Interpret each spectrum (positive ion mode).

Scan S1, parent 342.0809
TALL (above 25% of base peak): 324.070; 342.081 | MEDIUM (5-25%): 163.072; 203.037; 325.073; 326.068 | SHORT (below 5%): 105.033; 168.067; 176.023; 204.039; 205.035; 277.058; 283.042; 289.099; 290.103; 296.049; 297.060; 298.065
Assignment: C18H13ClFN3O, seen as [M+H]+. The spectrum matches alpha-Hydroxymidazolam, OCc1ncc2n1-c1ccc(Cl)cc1C(c1ccccc1F)=NC2 (MSI level 2). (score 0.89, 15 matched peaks). It comes off at 3.0 min.
Peak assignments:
- 342.081 precursor
- 324.070 C18H12ClFN3+ loss of H2O
- 297.060 C17H11ClFN2+ loss of CH3NO
- 283.042 C16H9ClFN2+ loss of C2H5NO

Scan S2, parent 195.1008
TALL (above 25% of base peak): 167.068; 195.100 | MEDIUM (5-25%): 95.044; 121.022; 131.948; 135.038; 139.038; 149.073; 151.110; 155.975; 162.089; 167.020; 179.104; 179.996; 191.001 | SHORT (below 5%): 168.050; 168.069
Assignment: Likely formula C11H14O3 ([M+H]+, ion C11H15O3+). (p = 0.92). It comes off at 4.1 min.
Peak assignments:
- 195.100 precursor
- 167.068 C9H11O3+ loss of C2H4
- 151.110 C10H15O+ loss of CO2
- 139.038 C7H7O3+ loss of C4H8
Ranked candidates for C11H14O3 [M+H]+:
- 33% Butyl paraben, CCCCOC(=O)c1ccc(O)cc1
- 12% Ethyl 4-ethoxybenzoate, CCOC(=O)c1ccc(OCC)cc1
- 55% not listed

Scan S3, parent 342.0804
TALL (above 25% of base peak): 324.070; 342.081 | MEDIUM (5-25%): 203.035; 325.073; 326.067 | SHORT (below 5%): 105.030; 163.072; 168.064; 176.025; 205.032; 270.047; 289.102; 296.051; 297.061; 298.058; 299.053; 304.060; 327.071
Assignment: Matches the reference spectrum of alpha-Hydroxymidazolam. Formula C18H13ClFN3O, ion [M+H]+, structure OCc1ncc2n1-c1ccc(Cl)cc1C(c1ccccc1F)=NC2. No standard was run, so an isomer is possible. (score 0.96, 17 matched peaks). It comes off at 3.0 min.
Peak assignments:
- 342.081 precursor
- 324.070 C18H12ClFN3+ loss of H2O
- 270.047 C16H10ClFN+ loss of C2H4N2O

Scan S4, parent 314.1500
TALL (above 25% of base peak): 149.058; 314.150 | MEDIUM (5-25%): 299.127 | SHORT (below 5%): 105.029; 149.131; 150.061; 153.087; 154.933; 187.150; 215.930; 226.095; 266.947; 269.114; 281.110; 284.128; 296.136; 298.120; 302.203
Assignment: Formula C17H19N3O3 ([M+H]+), rings plus double bonds: 10. No structure assigned. It comes off at 2.5 min.
Peak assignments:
- 314.150 precursor
- 296.136 C17H18N3O2+ loss of H2O
- 149.058 C9H9O2+

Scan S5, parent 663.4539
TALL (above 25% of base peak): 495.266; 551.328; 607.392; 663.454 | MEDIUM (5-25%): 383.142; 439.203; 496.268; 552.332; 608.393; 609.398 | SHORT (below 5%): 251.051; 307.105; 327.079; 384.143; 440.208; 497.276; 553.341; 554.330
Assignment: Level 2: Tris(2,4-di-tert-butylphenyl)phosphate | C42H63O4P | [M+H]+ | CC(C)(C)c1ccc(OP(=O)(Oc2ccc(C(C)(C)C)cc2C(C)(C)C)Oc2ccc(C(C)(C)C)cc2C(C)(C)C)c(C(C)(C)C)c1. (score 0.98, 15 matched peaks). It comes off at 6.3 min.
Peak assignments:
- 663.454 precursor
- 607.392 C38H56O4P+ loss of C4H8
- 553.341 C34H50O4P+
- 551.328 C34H48O4P+
- 497.276 C30H42O4P+
- 495.266 C30H40O4P+
- 439.203 C26H32O4P+
- 383.142 C22H24O4P+

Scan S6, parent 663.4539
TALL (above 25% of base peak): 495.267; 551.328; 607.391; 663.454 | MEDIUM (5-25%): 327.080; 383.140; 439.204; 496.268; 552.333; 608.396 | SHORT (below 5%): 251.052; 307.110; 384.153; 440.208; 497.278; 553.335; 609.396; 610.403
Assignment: [M+H]+ of Tris(2,4-di-tert-butylphenyl)phosphate (C42H63O4P); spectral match. CC(C)(C)c1ccc(OP(=O)(Oc2ccc(C(C)(C)C)cc2C(C)(C)C)Oc2ccc(C(C)(C)C)cc2C(C)(C)C)c(C(C)(C)C)c1. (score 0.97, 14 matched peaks). It comes off at 6.4 min.
Peak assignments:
- 663.454 precursor
- 607.391 C38H56O4P+ loss of C4H8
- 551.328 C34H48O4P+
- 497.278 C30H42O4P+
- 495.267 C30H40O4P+
- 439.204 C26H32O4P+
- 383.140 C22H24O4P+

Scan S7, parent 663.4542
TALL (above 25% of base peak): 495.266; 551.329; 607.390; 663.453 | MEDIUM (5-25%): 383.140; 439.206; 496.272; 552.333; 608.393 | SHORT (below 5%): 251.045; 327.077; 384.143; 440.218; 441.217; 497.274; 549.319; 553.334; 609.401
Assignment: Neutral formula C42H63O4P ([M+H]+); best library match Tris(2,4-di-tert-butylphenyl)phosphate, SMILES CC(C)(C)c1ccc(OP(=O)(Oc2ccc(C(C)(C)C)cc2C(C)(C)C)Oc2ccc(C(C)(C)C)cc2C(C)(C)C)c(C(C)(C)C)c1. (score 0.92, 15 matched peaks). It comes off at 6.3 min.
Peak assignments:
- 663.453 precursor
- 609.401 C38H58O4P+ loss of C4H6
- 607.390 C38H56O4P+ loss of C4H8
- 551.329 C34H48O4P+
- 495.266 C30H40O4P+
- 439.206 C26H32O4P+
- 383.140 C22H24O4P+

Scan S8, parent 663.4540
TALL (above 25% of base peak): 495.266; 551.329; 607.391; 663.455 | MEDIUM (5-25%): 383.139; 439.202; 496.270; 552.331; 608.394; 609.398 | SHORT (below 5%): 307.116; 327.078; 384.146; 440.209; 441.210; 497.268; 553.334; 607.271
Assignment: Level 2: Tris(2,4-di-tert-butylphenyl)phosphate | C42H63O4P | [M+H]+ | CC(C)(C)c1ccc(OP(=O)(Oc2ccc(C(C)(C)C)cc2C(C)(C)C)Oc2ccc(C(C)(C)C)cc2C(C)(C)C)c(C(C)(C)C)c1 A positional isomer or stereoisomer could give the same spectrum. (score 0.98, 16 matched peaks). It comes off at 6.3 min.
Peak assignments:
- 663.455 precursor
- 607.391 C38H56O4P+ loss of C4H8
- 551.329 C34H48O4P+
- 495.266 C30H40O4P+
- 439.202 C26H32O4P+
- 383.139 C22H24O4P+

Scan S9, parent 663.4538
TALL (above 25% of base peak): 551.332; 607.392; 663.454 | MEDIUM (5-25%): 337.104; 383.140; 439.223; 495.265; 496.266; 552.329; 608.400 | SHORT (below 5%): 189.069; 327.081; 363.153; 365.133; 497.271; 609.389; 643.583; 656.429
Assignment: Level 3: C42H63O4P | [M+H]+ | Tris(2,4-di-tert-butylphenyl)phosphate or isomer | CC(C)(C)c1ccc(OP(=O)(Oc2ccc(C(C)(C)C)cc2C(C)(C)C)Oc2ccc(C(C)(C)C)cc2C(C)(C)C)c(C(C)(C)C)c1. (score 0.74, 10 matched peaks). It comes off at 6.3 min.
Peak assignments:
- 663.454 precursor
- 607.392 C38H56O4P+ loss of C4H8
- 551.332 C34H48O4P+
- 495.265 C30H40O4P+
- 383.140 C22H24O4P+

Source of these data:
Sample origin: Homo sapiens
MS platform: maXis
Run type: standard
Data set: DrugMetabolism
Tags: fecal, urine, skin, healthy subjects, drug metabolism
